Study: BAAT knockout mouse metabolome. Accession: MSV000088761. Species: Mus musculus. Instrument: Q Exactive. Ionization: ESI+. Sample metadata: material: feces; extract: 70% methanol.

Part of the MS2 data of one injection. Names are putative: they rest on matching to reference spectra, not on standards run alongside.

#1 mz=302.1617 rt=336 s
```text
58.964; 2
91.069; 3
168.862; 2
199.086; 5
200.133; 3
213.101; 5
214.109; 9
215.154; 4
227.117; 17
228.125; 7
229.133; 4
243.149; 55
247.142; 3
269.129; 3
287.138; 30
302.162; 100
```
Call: No confident match or formula.

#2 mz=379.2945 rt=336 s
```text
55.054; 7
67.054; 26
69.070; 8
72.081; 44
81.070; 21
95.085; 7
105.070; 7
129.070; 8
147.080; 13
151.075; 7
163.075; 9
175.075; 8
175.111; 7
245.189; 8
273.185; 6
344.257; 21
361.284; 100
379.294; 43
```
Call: C22H39N2O3+; most likely C22H38N2O3 as [M+H]+. No structure assigned. (p = 0.74).
Assigned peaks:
  55.054 = C4H7+
  67.054 = C5H7+
  69.070 = C5H9+
  72.081 = C4H10N+
  81.070 = C6H9+
  95.085 = C7H11+
  105.070 = C8H9+
  129.070 = C10H9+
  147.080 = C10H11O+
  151.075 = C9H11O2+
  163.075 = C10H11O2+
  175.075 = C11H11O2+
  175.111 = C12H15O+
  245.189 = C17H25O+
  344.257 = C22H34NO2+
  361.284 = C22H37N2O2+
  379.294 = C22H39N2O3+ (precursor)

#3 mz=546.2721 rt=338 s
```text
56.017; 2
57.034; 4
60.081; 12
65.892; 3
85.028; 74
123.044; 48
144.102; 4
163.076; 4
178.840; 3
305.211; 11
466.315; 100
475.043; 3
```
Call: C26H44NO9S+; most likely C26H43NO9S as [M+H]+. No structure assigned. (p = 0.97).
Structure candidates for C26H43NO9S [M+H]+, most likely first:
  C[N+](C)(C)CC(CC(=O)[O-])OC(=O)CCCCCCCCCCCCc1cc(O)cc(OS(=O)(=O)O)c1 (in silico), p=0.22
  none of these, p=0.78
Assigned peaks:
  60.081 = C3H10N+
  85.028 = C4H5O2+
  123.044 = C7H7O2+
  144.102 = C7H14NO2+
  305.211 = C19H29O3+
  466.315 = C26H44NO6+

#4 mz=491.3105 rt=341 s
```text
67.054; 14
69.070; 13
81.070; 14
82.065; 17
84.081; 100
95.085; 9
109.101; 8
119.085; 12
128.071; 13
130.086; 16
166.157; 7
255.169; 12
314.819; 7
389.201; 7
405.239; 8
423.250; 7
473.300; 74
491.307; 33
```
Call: The ion is C27H43N2O6+. (p = 0.97).
Assigned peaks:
  67.054 = C5H7+
  69.070 = C5H9+
  81.070 = C6H9+
  82.065 = C5H8N+
  84.081 = C5H10N+
  95.085 = C7H11+
  109.101 = C8H13+
  119.085 = C9H11+
  128.071 = C6H10NO2+
  130.086 = C6H12NO2+
  255.169 = C13H23N2O3+
  405.239 = C22H33N2O5+
  473.300 = C27H41N2O5+
  491.307 = C27H43N2O6+ (precursor)

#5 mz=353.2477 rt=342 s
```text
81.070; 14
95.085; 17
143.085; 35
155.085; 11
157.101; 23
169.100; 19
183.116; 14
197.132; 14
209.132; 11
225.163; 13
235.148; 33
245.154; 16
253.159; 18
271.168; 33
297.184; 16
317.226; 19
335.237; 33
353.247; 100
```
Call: The ion is C24H33O2+. (p = 0.99).
Assigned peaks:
  81.070 = C6H9+
  95.085 = C7H11+
  143.085 = C11H11+
  155.085 = C12H11+
  157.101 = C12H13+
  169.100 = C13H13+
  183.116 = C14H15+
  197.132 = C15H17+
  209.132 = C16H17+
  225.163 = C17H21+
  235.148 = C18H19+
  245.154 = C16H21O2+
  253.159 = C18H21O+
  271.168 = C18H23O2+
  297.184 = C20H25O2+
  317.226 = C24H29+
  335.237 = C24H31O+
  353.247 = C24H33O2+ (precursor)

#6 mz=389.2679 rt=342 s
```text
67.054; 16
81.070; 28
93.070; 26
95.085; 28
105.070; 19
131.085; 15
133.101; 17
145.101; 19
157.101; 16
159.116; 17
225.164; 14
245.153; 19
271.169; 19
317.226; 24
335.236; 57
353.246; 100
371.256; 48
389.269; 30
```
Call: The ion is C24H37O4+. (p = 1.00).
Assigned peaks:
  67.054 = C5H7+
  81.070 = C6H9+
  93.070 = C7H9+
  95.085 = C7H11+
  105.070 = C8H9+
  131.085 = C10H11+
  133.101 = C10H13+
  145.101 = C11H13+
  157.101 = C12H13+
  159.116 = C12H15+
  225.164 = C17H21+
  245.153 = C16H21O2+
  271.169 = C18H23O2+
  317.226 = C24H29+
  335.236 = C24H31O+
  353.246 = C24H33O2+
  371.256 = C24H35O3+
  389.269 = C24H37O4+ (precursor)

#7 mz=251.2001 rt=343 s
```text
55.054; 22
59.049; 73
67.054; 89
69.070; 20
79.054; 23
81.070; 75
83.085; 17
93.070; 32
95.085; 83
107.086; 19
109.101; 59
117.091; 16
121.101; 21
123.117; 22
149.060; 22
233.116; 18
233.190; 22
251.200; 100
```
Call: The ion is C16H27O2+. (p = 1.00).
Assigned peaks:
  55.054 = C4H7+
  59.049 = C3H7O+
  67.054 = C5H7+
  69.070 = C5H9+
  79.054 = C6H7+
  81.070 = C6H9+
  83.085 = C6H11+
  93.070 = C7H9+
  95.085 = C7H11+
  107.086 = C8H11+
  109.101 = C8H13+
  117.091 = C6H13O2+
  121.101 = C9H13+
  123.117 = C9H15+
  233.190 = C16H25O+
  251.200 = C16H27O2+ (precursor)

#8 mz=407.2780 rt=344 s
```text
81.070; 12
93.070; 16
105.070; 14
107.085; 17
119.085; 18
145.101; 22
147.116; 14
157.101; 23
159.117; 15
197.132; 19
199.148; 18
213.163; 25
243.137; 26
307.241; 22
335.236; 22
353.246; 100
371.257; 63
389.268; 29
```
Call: [M+H]+, C24H38O5, CC(CCC(=O)O)C1CCC2C3C(O)CC4CC(O)CCC4(C)C3CC(=O)C12C, 3-alpha-7-beta-12-keto [level 2].
Assigned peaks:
  81.070 = C6H9+
  93.070 = C7H9+
  105.070 = C8H9+
  107.085 = C8H11+
  119.085 = C9H11+
  145.101 = C11H13+
  147.116 = C11H15+
  157.101 = C12H13+
  159.117 = C12H15+
  197.132 = C15H17+
  199.148 = C15H19+
  213.163 = C16H21+
  307.241 = C23H31+
  335.236 = C24H31O+
  353.246 = C24H33O2+
  371.257 = C24H35O3+
  389.268 = C24H37O4+

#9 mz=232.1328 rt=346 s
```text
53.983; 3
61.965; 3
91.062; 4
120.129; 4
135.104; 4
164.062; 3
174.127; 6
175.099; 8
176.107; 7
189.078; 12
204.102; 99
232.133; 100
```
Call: C14H18NO2+; most likely C14H17NO2 as [M+H]+. No structure assigned. (p = 0.81).
Structure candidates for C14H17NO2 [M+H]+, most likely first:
  6-ethoxy-3-ethyl-2-methyl-1H-quinolin-4-one, CCOc1ccc2[nH]c(C)c(CC)c(=O)c2c1, p=0.08
  6-ethoxy-2-ethyl-3-methyl-1H-quinolin-4-one, CCOc1ccc2[nH]c(CC)c(C)c(=O)c2c1, p=0.06
  none of these, p=0.86
Assigned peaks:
  174.127 = C12H16N+
  176.107 = C11H14NO+
  189.078 = C11H11NO2+•
  204.102 = C12H14NO2+
  232.133 = C14H18NO2+ (precursor)

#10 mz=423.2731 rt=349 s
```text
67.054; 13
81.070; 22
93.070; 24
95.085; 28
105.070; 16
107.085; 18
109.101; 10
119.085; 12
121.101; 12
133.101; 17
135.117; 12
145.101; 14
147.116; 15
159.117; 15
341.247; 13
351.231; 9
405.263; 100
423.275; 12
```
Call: C24H39O6+; most likely C24H38O6 as [M+H]+. No structure assigned. (p = 0.92).
Assigned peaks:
  67.054 = C5H7+
  81.070 = C6H9+
  93.070 = C7H9+
  95.085 = C7H11+
  105.070 = C8H9+
  107.085 = C8H11+
  109.101 = C8H13+
  119.085 = C9H11+
  121.101 = C9H13+
  133.101 = C10H13+
  135.117 = C10H15+
  145.101 = C11H13+
  147.116 = C11H15+
  159.117 = C12H15+
  341.247 = C23H33O2+
  351.231 = C24H31O2+
  405.263 = C24H37O5+
  423.275 = C24H39O6+ (precursor)

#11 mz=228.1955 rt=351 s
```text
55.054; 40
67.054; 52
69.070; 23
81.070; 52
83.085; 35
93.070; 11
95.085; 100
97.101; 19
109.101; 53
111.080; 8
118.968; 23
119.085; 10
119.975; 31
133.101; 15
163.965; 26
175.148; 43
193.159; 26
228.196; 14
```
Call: The ion is C13H26NO2+. (p = 0.99).
Assigned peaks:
  55.054 = C4H7+
  67.054 = C5H7+
  69.070 = C5H9+
  81.070 = C6H9+
  83.085 = C6H11+
  93.070 = C7H9+
  95.085 = C7H11+
  97.101 = C7H13+
  109.101 = C8H13+
  111.080 = C7H11O+
  119.085 = C9H11+
  133.101 = C10H13+
  175.148 = C13H19+
  193.159 = C13H21O+
  228.196 = C13H26NO2+ (precursor)

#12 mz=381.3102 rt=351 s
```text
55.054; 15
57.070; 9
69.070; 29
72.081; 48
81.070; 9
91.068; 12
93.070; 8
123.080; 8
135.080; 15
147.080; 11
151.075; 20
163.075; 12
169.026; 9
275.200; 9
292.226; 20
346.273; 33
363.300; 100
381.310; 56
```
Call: Ion formula probably C22H41N2O3+. (p = 0.56).
Assigned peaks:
  55.054 = C4H7+
  57.070 = C4H9+
  69.070 = C5H9+
  72.081 = C4H10N+
  81.070 = C6H9+
  93.070 = C7H9+
  123.080 = C8H11O+
  135.080 = C9H11O+
  147.080 = C10H11O+
  151.075 = C9H11O2+
  163.075 = C10H11O2+
  292.226 = C18H30NO2+
  346.273 = C22H36NO2+
  363.300 = C22H39N2O2+
  381.310 = C22H41N2O3+ (precursor)

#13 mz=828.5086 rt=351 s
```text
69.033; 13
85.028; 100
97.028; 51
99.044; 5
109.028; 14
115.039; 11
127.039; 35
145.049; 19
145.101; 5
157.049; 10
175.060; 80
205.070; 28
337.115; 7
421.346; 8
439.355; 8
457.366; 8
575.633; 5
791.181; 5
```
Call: C43H74NO14+; most likely C43H70O14 as [M+NH4]+. No structure assigned. (p = 0.93).
Assigned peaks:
  69.033 = C4H5O+
  85.028 = C4H5O2+
  97.028 = C5H5O2+
  99.044 = C5H7O2+
  109.028 = C6H5O2+
  115.039 = C5H7O3+
  127.039 = C6H7O3+
  145.049 = C6H9O4+
  145.101 = C11H13+
  157.049 = C7H9O4+
  175.060 = C7H11O5+
  205.070 = C8H13O6+
  421.346 = C30H45O+
  439.355 = C30H47O2+
  457.366 = C30H49O3+

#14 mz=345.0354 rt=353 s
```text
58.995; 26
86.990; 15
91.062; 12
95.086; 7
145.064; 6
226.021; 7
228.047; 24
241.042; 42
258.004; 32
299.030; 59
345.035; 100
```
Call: C16H13N2O3S2+; most likely C16H12N2O3S2 as [M+H]+. No structure assigned. (p = 0.97).
Structure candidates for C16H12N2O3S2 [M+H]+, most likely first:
  COc1ccc2c(ccc3nc(C4=NC(C(=O)O)CS4)sc32)c1 (in silico), p=0.14
  O=C(O)C1CSC(C2=NC3=CC(C=c4cc(O)ccc4=C3)S2)=N1, p=0.03
  none of these, p=0.83
Assigned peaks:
  58.995 = C2H3S+
  86.990 = C3H3OS+
  145.064 = C10H9O+
  228.047 = C13H10NOS+
  241.042 = C13H9N2OS+
  258.004 = C13H8NOS2+
  299.030 = C15H11N2OS2+
  345.035 = C16H13N2O3S2+ (precursor)

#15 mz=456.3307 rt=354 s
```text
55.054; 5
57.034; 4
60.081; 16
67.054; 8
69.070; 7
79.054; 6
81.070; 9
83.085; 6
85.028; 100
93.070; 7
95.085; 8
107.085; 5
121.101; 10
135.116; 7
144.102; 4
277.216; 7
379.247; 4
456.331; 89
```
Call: CAR 18:2;O2, C25H45NO6, [M+H]+; acylcarnitine by its class-specific fragments.
Assigned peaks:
  55.054 = C4H7+
  57.034 = C3H5O+
  60.081 = C3H10N+
  67.054 = C5H7+
  69.070 = C5H9+
  79.054 = C6H7+
  81.070 = C6H9+
  83.085 = C6H11+
  85.028 = C4H5O2+
  93.070 = C7H9+
  95.085 = C7H11+
  107.085 = C8H11+
  121.101 = C9H13+
  135.116 = C10H15+
  144.102 = C7H14NO2+
  277.216 = C18H29O2+
  456.331 = C25H46NO6+ (precursor)

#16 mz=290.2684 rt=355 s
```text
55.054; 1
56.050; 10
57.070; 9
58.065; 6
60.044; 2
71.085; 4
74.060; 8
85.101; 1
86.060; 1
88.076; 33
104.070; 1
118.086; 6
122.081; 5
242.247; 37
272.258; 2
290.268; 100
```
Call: The ion is C16H36NO3+. (p = 0.99).
Assigned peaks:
  56.050 = C3H6N+
  57.070 = C4H9+
  58.065 = C3H8N+
  60.044 = C2H6NO+
  71.085 = C5H11+
  74.060 = C3H8NO+
  88.076 = C4H10NO+
  118.086 = C5H12NO2+
  122.081 = C4H12NO3+
  242.247 = C15H32NO+
  272.258 = C16H34NO2+
  290.268 = C16H36NO3+ (precursor)

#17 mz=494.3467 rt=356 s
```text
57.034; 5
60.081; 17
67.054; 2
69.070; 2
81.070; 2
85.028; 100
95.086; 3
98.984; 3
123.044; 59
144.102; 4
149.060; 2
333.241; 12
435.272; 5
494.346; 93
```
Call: Fragments are those of a acylcarnitine. Mass fits CAR 21:4;O2, C28H47NO6, as [M+H]+.
Assigned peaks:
  57.034 = C3H5O+
  60.081 = C3H10N+
  85.028 = C4H5O2+
  123.044 = C7H7O2+
  144.102 = C7H14NO2+
  333.241 = C21H33O3+
  435.272 = C25H39O6+
  494.346 = C28H48NO6+ (precursor)

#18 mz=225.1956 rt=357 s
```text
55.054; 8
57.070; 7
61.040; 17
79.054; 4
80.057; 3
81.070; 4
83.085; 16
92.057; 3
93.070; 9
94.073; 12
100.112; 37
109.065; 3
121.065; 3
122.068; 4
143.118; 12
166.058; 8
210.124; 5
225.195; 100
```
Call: [M+H]+ of C13H24N2O: Dicyclohexylurea, O=C(NC1CCCCC1)NC1CCCCC1. Likely class: Organic carbonic acids and derivatives. (p = 0.94).
Structure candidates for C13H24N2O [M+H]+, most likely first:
  Dicyclohexylurea, O=C(NC1CCCCC1)NC1CCCCC1, p=0.94
  none of these, p=0.06
Assigned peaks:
  55.054 = C4H7+
  57.070 = C4H9+
  79.054 = C6H7+
  81.070 = C6H9+
  83.085 = C6H11+ (piece *C1CCCCC1)
  93.070 = C7H9+
  100.112 = C6H14N+ (piece *NC1CCCCC1)
  109.065 = C7H9O+
  121.065 = C8H9O+
  143.118 = C7H15N2O+ (piece *NC(=O)NC1CCCCC1)
  225.195 = C13H25N2O+ (precursor)

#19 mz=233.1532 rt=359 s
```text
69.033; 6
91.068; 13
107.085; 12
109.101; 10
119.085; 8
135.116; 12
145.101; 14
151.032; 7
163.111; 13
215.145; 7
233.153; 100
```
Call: The ion is C15H21O2+. (p = 0.99).
Structure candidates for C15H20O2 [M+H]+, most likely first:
  Botrydienal, CC1CC=C2C(=C1C=O)C(C)(C=O)CC2(C)C, p=0.09
  C=C(C)C1CC(=O)C2=CC(=O)CC(C)C2(C)C1, p=0.05
  none of these, p=0.86
Assigned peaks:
  69.033 = C4H5O+
  107.085 = C8H11+
  109.101 = C8H13+
  119.085 = C9H11+
  135.116 = C10H15+
  145.101 = C11H13+
  163.111 = C11H15O+
  233.153 = C15H21O2+ (precursor)

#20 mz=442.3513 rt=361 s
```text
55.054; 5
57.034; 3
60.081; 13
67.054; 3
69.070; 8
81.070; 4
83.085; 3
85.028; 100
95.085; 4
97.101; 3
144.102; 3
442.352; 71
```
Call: acylcarnitine; CAR 18:1;O; C25H47NO5; [M+H]+. Only the carbons, unsaturation and extra oxygens of the chain are known.
Assigned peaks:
  55.054 = C4H7+
  60.081 = C3H10N+
  69.070 = C5H9+
  81.070 = C6H9+
  85.028 = C4H5O2+
  442.352 = C25H48NO5+ (precursor)

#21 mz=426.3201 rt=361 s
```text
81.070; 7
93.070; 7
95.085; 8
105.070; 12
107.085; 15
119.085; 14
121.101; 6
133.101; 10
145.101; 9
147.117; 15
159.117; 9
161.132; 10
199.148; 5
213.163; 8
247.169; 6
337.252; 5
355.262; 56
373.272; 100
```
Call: [M+NH4]+, C24H40O5, CC(CCC(=O)O)C1CCC2C3C(O)CC4CC(O)CCC4(C)C3CC(O)C12C, cholic acid [level 2].
Assigned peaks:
  81.070 = C6H9+
  93.070 = C7H9+
  95.085 = C7H11+
  105.070 = C8H9+
  107.085 = C8H11+
  119.085 = C9H11+
  121.101 = C9H13+
  133.101 = C10H13+
  145.101 = C11H13+
  147.117 = C11H15+
  159.117 = C12H15+
  161.132 = C12H17+
  199.148 = C15H19+
  213.163 = C16H21+
  337.252 = C24H33O+
  355.262 = C24H35O2+
  373.272 = C24H37O3+

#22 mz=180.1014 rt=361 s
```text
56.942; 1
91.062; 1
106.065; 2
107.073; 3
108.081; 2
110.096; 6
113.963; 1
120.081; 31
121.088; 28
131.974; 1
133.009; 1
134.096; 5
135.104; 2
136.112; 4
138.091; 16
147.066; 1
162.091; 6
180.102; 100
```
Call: The ion is C10H14NO2+. (p = 1.00).
Assigned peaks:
  106.065 = C7H8N+
  108.081 = C7H10N+
  110.096 = C7H12N+
  120.081 = C8H10N+
  121.088 = C8H11N+•
  134.096 = C9H12N+
  136.112 = C9H14N+
  138.091 = C8H12NO+
  162.091 = C10H12NO+
  180.102 = C10H14NO2+ (precursor)

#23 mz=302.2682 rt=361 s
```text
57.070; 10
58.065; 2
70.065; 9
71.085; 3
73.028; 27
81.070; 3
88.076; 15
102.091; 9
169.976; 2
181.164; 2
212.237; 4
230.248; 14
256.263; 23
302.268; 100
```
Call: C17H36NO3+; most likely C17H35NO3 as [M+H]+. No structure assigned. (p = 0.76).
Assigned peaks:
  57.070 = C4H9+
  58.065 = C3H8N+
  70.065 = C4H8N+
  71.085 = C5H11+
  73.028 = C3H5O2+
  81.070 = C6H9+
  88.076 = C4H10NO+
  102.091 = C5H12NO+
  212.237 = C14H30N+
  230.248 = C14H32NO+
  256.263 = C16H34NO+
  302.268 = C17H36NO3+ (precursor)

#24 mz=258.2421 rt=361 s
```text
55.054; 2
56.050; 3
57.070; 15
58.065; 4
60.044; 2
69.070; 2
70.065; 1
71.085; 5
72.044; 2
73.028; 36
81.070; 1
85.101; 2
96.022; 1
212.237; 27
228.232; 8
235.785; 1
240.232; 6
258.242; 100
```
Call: The ion is C15H32NO2+. (p = 1.00).
Assigned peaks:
  55.054 = C4H7+
  56.050 = C3H6N+
  57.070 = C4H9+
  58.065 = C3H8N+
  60.044 = C2H6NO+
  69.070 = C5H9+
  71.085 = C5H11+
  72.044 = C3H6NO+
  73.028 = C3H5O2+
  85.101 = C6H13+
  212.237 = C14H30N+
  228.232 = C14H30NO+
  240.232 = C15H30NO+
  258.242 = C15H32NO2+ (precursor)

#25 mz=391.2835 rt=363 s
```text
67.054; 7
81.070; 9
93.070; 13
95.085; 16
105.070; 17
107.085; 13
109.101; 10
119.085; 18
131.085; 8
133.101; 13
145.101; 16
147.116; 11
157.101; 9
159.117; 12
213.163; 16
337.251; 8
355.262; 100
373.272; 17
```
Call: cholic acid, C24H40O5, [M+H-H2O]+, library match (level 2). SMILES CC(CCC(=O)O)C1CCC2C3C(O)CC4CC(O)CCC4(C)C3CC(O)C12C.
Assigned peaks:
  67.054 = C5H7+
  81.070 = C6H9+
  93.070 = C7H9+
  95.085 = C7H11+
  105.070 = C8H9+
  107.085 = C8H11+
  109.101 = C8H13+
  119.085 = C9H11+
  131.085 = C10H11+
  133.101 = C10H13+
  145.101 = C11H13+
  147.116 = C11H15+
  157.101 = C12H13+
  159.117 = C12H15+
  213.163 = C16H21+
  337.251 = C24H33O+
  355.262 = C24H35O2+
  373.272 = C24H37O3+

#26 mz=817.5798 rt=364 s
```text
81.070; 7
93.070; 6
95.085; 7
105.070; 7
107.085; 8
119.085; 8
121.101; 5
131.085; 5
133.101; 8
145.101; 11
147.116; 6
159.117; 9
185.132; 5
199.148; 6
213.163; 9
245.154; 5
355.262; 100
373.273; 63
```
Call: The ion is C48H81O10+. Likely class: Steroids and steroid derivatives. (p = 1.00).
Structure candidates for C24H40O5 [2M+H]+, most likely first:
  cholic acid, CC(CCC(=O)O)C1CCC2C3C(O)CC4CC(O)CCC4(C)C3CC(O)C12C, p=0.30
  none of these, p=0.70
Assigned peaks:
  81.070 = C6H9+
  93.070 = C7H9+
  95.085 = C7H11+
  105.070 = C8H9+
  107.085 = C8H11+
  119.085 = C9H11+
  121.101 = C9H13+
  131.085 = C10H11+
  133.101 = C10H13+
  145.101 = C11H13+
  147.116 = C11H15+
  159.117 = C12H15+
  185.132 = C14H17+
  199.148 = C15H19+
  213.163 = C16H21+
  245.154 = C16H21O2+
  355.262 = C24H35O2+
  373.273 = C24H37O3+

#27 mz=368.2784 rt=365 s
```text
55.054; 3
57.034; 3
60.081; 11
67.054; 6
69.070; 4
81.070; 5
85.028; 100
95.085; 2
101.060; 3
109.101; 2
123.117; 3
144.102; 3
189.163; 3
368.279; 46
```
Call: The ion is C21H38NO4+. (p = 1.00).
Assigned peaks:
  60.081 = C3H10N+
  67.054 = C5H7+
  69.070 = C5H9+
  81.070 = C6H9+
  85.028 = C4H5O2+
  368.279 = C21H38NO4+ (precursor)

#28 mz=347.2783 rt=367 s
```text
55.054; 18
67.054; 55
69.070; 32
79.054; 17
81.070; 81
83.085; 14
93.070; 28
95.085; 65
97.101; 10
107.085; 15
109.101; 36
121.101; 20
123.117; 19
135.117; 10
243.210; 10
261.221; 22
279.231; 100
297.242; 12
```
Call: C19H39O5+; most likely C19H38O5 as [M+H]+. No structure assigned. Likely class: Fatty Acyls. (p = 0.97).
Structure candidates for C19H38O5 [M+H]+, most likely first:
  methyl (9S,12S,13S)-9,12,13-trihydroxyoctadecanoate, CCCCCC(O)C(O)CCC(O)CCCCCCCC(=O)OC, p=0.30
  methyl 9,10,13-trihydroxyoctadecanoate, CCCCCC(O)CCC(O)C(O)CCCCCCCC(=O)OC, p=0.05
  methyl 9,10,12-trihydroxyoctadecanoate, CCCCCCC(O)CC(O)C(O)CCCCCCCC(=O)OC, p=0.03
  CCCCCC(O)C(O)CC(O)CCCCCCCCC(=O)OC (in silico), p=0.03
  none of these, p=0.59
Assigned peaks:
  55.054 = C4H7+
  67.054 = C5H7+
  69.070 = C5H9+
  79.054 = C6H7+
  81.070 = C6H9+
  83.085 = C6H11+
  93.070 = C7H9+
  95.085 = C7H11+
  97.101 = C7H13+
  107.085 = C8H11+
  109.101 = C8H13+
  121.101 = C9H13+
  123.117 = C9H15+
  135.117 = C10H15+
  243.210 = C18H27+
  261.221 = C18H29O+
  279.231 = C18H31O2+
  297.242 = C18H33O3+

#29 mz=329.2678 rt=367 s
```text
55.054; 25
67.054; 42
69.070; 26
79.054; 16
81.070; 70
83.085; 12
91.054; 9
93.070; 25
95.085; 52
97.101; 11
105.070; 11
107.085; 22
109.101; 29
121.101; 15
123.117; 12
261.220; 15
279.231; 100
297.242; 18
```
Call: C19H37O4+; most likely C19H36O4 as [M+H]+. No structure assigned. (p = 0.86).
Assigned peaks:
  55.054 = C4H7+
  67.054 = C5H7+
  69.070 = C5H9+
  79.054 = C6H7+
  81.070 = C6H9+
  83.085 = C6H11+
  91.054 = C7H7+
  93.070 = C7H9+
  95.085 = C7H11+
  97.101 = C7H13+
  105.070 = C8H9+
  107.085 = C8H11+
  109.101 = C8H13+
  121.101 = C9H13+
  123.117 = C9H15+
  261.220 = C18H29O+
  279.231 = C18H31O2+
  297.242 = C18H33O3+
